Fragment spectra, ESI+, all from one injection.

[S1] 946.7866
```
95.018|129
95.085|187 C7H11+
100.946|148
119.971|140
121.102|164 C9H13+
133.101|265
151.080|180
161.080|183 C7H13O4+
163.928|194
190.806|204
203.180|332 C15H23+
211.097|194 C11H15O4+
287.238|210 C20H31O+
339.292|331 C24H37N+•
518.552|217
625.522|1000
662.970|260
826.253|250
```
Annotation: Composition C61H104NO6+; not identified further. Likely class: Glycerolipids. (p = 1.00). Eluted at 707 s. CE 35.

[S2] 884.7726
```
93.070|229 C7H9+
95.086|326 C7H11+
95.946|160
152.848|256
160.883|240
227.201|641 C14H27O2+
279.938|357
294.766|327
300.169|366
312.253|359 C18H34NO3+
363.083|347
532.515|343
587.505|1000 C38H67O4+
589.519|690 C38H69O4+
597.489|385 C39H65O4+
599.505|626 C39H67O4+
625.326|398
638.989|361
```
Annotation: Composition C56H102NO6+; not identified further. Likely class: Glycerolipids. (p = 1.00). Eluted at 714 s. CE 35.

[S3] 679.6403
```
122.841|35
151.076|44 C9H11O2+
165.091|348 C10H13O2+
175.075|158 C11H11O2+
177.091|69 C11H13O2+
189.091|162 C12H13O2+
191.107|68 C12H15O2+
203.107|41 C13H15O2+
276.883|39
298.897|38
323.152|39
413.343|99 C28H45O2+
415.359|99 C28H47O2+
441.375|73 C30H49O2+
471.251|43
556.021|40
679.640|1000 C47H83O2+ precursor
```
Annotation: Precursor ion composition C47H83O2+; no structure assigned. Eluted at 720 s. CE 35.

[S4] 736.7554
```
95.086|26
308.332|41 C21H42N+
322.348|54 C22H44N+
340.358|49 C22H46NO+
350.379|94 C24H48N+
368.390|201 C24H50NO+
396.421|106 C26H54NO+
405.339|22
420.404|23
557.115|22
691.604|38
700.734|33
718.745|1000 C48H96NO2+ (H2O lost)
736.755|203 C48H98NO3+ precursor
```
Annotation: Ion C48H98NO3+, likely [M+H]+ of C48H97NO3; structure open. Likely class: Sphingolipids. (p = 0.98). Eluted at 727 s. CE 35.

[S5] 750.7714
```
86.930|21
93.070|36
95.086|33
127.830|35
137.950|43
149.982|39
307.032|49
354.371|49
364.395|68 C25H50N+
368.390|102 C24H50NO+
382.407|134
422.375|58
425.419|52
714.752|56
732.761|1000 C49H98NO2+ (H2O lost)
750.767|281 C49H100NO3+ precursor
```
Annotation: Ion C49H100NO3+, likely [M+H]+ of C49H99NO3; structure open. Likely class: Sphingolipids. (p = 0.97). Eluted at 742 s. CE 35.

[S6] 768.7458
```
85.101|31
495.443|25
509.494|1000 C33H65O3+
523.474|147
```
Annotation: Ion C48H98NO5+, likely [M+NH4]+ of C48H94O5; structure open. Likely class: Glycerolipids. (p = 0.99). Eluted at 758 s. CE 35.

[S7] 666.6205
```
81.070|41 C6H9+
83.086|38
89.033|32
89.060|149
93.070|36
95.086|73 C7H11+
102.068|36
107.086|33
109.101|86 C8H13+
133.086|83
135.117|84 C10H15+
147.117|98 C11H15+
149.133|40
161.133|150 C12H17+
175.149|65 C13H19+
177.113|43
185.181|39
189.163|34
215.180|47 C16H23+
221.139|39
229.196|45 C17H25+
233.227|39
250.155|36
259.243|36
369.353|1000
369.380|65
370.306|32
635.920|45
```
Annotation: CE 18:2, C45H76O2, [M+NH4]+; cholesteryl ester by its class-specific fragments. Eluted at 777 s. CE 35.

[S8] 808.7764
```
110.139|149
119.069|175
123.943|160
129.981|199
150.955|188
163.180|191
178.217|212
222.266|184
312.786|219
343.064|265
376.807|200
421.382|228 C31H49+
509.495|875 C33H65O3+
535.510|1000 C35H67O3+
537.525|428 C35H69O3+
563.542|514 C37H71O3+
621.608|234
```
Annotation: Composition C51H102NO5+; not identified further. (p = 1.00). Eluted at 789 s. CE 35.

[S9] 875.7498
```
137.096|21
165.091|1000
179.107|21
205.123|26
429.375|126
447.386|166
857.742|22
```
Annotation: No annotation. Eluted at 809 s. CE 35.

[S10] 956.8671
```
97.075|80
106.127|91
123.974|105
128.121|134
131.157|131
146.118|101
170.052|113
377.674|127
489.473|147
599.506|470 C39H67O4+
603.530|178
659.600|1000 C43H79O4+
679.200|160
723.177|156
```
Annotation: Composition C61H114NO6+; not identified further. Likely class: Glycerolipids. (p = 1.00). Eluted at 809 s. CE 35.

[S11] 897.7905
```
107.967|29
109.101|31 C8H13+
109.888|23
114.106|32
127.142|36
171.144|40
273.125|45
469.367|285
504.603|44
593.548|81 C36H74NaO4+
897.789|1000 C56H106NaO6+ precursor
```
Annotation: Ion formula probably C56H106NaO6+. Eluted at 810 s. CE 35.

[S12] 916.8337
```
97.055|144
97.954|145
101.888|154
120.935|204
122.959|190
128.075|251
203.875|261
207.087|274 C8H15O6+
236.238|555 C16H30N+
264.269|997 C18H34N+
357.423|306
416.048|298
577.525|274
603.537|454 C39H71O4+
614.625|363 C42H80NO+
617.551|1000 C40H73O4+
898.897|700
```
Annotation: Composition C58H110NO6+; not identified further. Likely class: Glycerolipids. (p = 1.00). Eluted at 817 s. CE 35.

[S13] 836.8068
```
89.060|589
103.862|64
108.029|63
108.946|73
117.091|103 C6H13O2+
119.947|81
133.086|524
134.090|117
152.942|78
160.116|80
177.112|113
183.927|96
224.953|109
367.297|108
394.676|120
537.526|758 C35H69O3+
563.540|1000 C37H71O3+
565.560|135
577.519|263
581.501|109
654.973|126
```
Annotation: Ion C53H106NO5+, likely [M+NH4]+ of C53H102O5; structure open. Likely class: Glycerolipids. (p = 0.96). Eluted at 818 s. CE 35.

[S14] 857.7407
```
133.086|28
149.096|30
163.112|67 C11H15O+
165.091|369 C10H13O2+
175.112|26
177.091|41 C11H13O2+
191.107|39
205.123|42 C13H17O2+
219.138|36
401.344|21
411.364|22
429.374|1000 C29H49O2+
```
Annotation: Composition C58H97O4+; not identified further. Likely class: Prenol lipids. Another ion of the same compound would help confirm this. (p = 0.96). Eluted at 821 s. CE 35.

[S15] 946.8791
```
95.086|248 C7H11+
97.101|237 C7H13+
133.086|332
142.996|205
256.167|293
305.338|289
320.877|317
337.121|286
591.535|627 C38H71O4+
596.950|314
631.568|1000 C41H75O4+
632.574|487
647.601|965
659.595|356
675.630|390 C44H83O4+
867.683|324
930.724|356
```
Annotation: Ion formula probably C60H116NO6+. Eluted at 836 s. CE 35.

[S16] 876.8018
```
95.086|59 C7H11+
97.101|28
109.101|39
121.101|30
135.117|32
165.091|514 C10H13O2+
166.095|102
205.123|24
265.253|44 C18H33O+
429.375|170 C29H49O2+
430.378|177
575.505|59 C37H67O4+
576.509|29
577.520|1000 C37H69O4+
579.532|30
603.536|536 C39H71O4+
605.550|37
```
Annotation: Ion C55H106NO6+, likely [M+NH4]+ of C55H102O6; structure open. Likely class: Glycerolipids. (p = 0.98). Eluted at 837 s. CE 35.

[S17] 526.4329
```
71.086|249 C5H11+
73.029|76 C3H5O2+
73.972|66
85.101|149 C6H13+
87.044|97 C4H7O2+
89.060|1000
90.063|137
99.851|60
102.068|67
105.915|70
126.074|77
133.086|837
134.089|124
143.070|63 C7H11O3+
177.112|313
178.116|83
221.138|94
227.201|104 C14H27O2+
234.058|68
235.791|64
239.149|77 C10H23O6+
265.769|68
327.202|301 C14H31O8+
328.206|191
378.860|79
410.066|80
510.410|275
```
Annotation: Ion C27H60NO8+, likely [M+NH4]+ of C27H56O8; structure open. Likely class: Organooxygen compounds. (p = 0.92). Eluted at 838 s. CE 35.
Structure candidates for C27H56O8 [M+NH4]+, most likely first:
0.19 CCCCCCCCCCCCCOCCOCCOCCOCCOCCOCCOCCO
0.10 CCCCCCCCCCCC(C)OCCOCCOCCOCCOCCOCCOCCO (in silico)
0.71 something else

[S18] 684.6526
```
81.070|28
85.101|32
86.060|25
89.060|128
95.086|25
97.101|23
133.086|94
177.112|49
252.269|56 C17H34N+
254.285|21
264.269|231 C18H34N+
265.253|69 C18H33O+
270.280|33
282.280|467 C18H36NO+
300.290|155 C18H38NO2+
318.301|22
384.386|34
415.256|22
426.395|26
630.621|49 C42H80NO2+ (3 H2O lost)
648.631|178 C42H82NO3+ (2 H2O lost)
666.642|1000 C42H84NO4+ (H2O lost)
667.538|75
684.649|198 C42H86NO5+ precursor
```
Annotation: Ion C42H86NO5+, likely [M+H]+ of C42H85NO5; structure open. (p = 0.97). Eluted at 839 s. CE 35.

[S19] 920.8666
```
95.086|142 C7H11+
97.101|102 C7H13+
109.101|120 C8H13+
117.091|107 C6H13O2+
133.086|669
137.070|89
164.940|94
165.091|1000 C10H13O2+
177.112|305
247.842|99
301.086|104
372.808|104
429.374|521 C29H49O2+
430.081|129
555.727|118
577.522|174 C37H69O4+
582.876|138
591.537|186 C38H71O4+
605.555|304
619.568|461 C40H75O4+
621.583|470 C40H77O4+
632.563|111
633.585|277
647.599|260 C42H79O4+
649.613|219 C42H81O4+
737.489|135
903.664|294
920.878|174
```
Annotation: Ion formula probably C58H114NO6+. Eluted at 842 s. CE 35.

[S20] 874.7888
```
93.070|88 C7H9+
95.086|265 C7H11+
97.101|224 C7H13+
109.101|228 C8H13+
111.117|138 C8H15+
121.101|151 C9H13+
123.117|137 C9H15+
135.117|71 C10H15+
137.133|78 C10H17+
151.149|77 C11H19+
165.091|123 C10H13O2+
165.164|70 C12H21+
249.725|62
311.294|102
375.369|62
418.097|64
427.358|83 C29H47O2+
534.525|82 C35H68NO2+
575.504|1000 C37H67O4+
577.519|533 C37H69O4+
601.521|611 C39H69O4+
603.535|266 C39H71O4+
757.858|66
787.936|63
793.853|243
803.839|357
821.850|782
839.859|187
```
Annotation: Ion C55H104NO6+, likely [M+NH4]+ of C55H100O6; structure open. Likely class: Glycerolipids. (p = 0.98). Eluted at 886 s. CE 35.

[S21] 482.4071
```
71.017|155
85.101|209 C6H13+
89.060|1000
101.060|234 C5H9O2+
117.885|121
130.854|136
133.086|860
159.047|143
177.113|204
283.175|470 C12H27O7+
293.147|161
477.252|157
```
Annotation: Ion C25H56NO7+, likely [M+NH4]+ of C25H52O7; structure open. Likely class: Organooxygen compounds. (p = 0.95). Eluted at 887 s. CE 35.
Structure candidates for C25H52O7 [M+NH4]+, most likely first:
0.50 CCCCCCCCCCCCCOCCOCCOCCOCCOCCOCCO
0.50 something else

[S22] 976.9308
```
97.032|198
104.142|208
104.911|229
159.828|330
235.733|372
458.785|406
593.551|658 C38H73O4+
661.613|1000 C43H81O4+
703.661|863 C46H87O4+
```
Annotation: triacylglycerol; TG 59:1; C62H118O6; [M+NH4]+. Eluted at 890 s. CE 35.

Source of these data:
Organism or sample type: Homo sapiens
Instrument: Obitrap ID-X Tribrid
Clinical group: deceased body donor
Method: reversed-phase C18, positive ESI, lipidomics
Time: 219 days post-mortem
Decomposition stage: Skeletonised
Material: tibial bone
Study: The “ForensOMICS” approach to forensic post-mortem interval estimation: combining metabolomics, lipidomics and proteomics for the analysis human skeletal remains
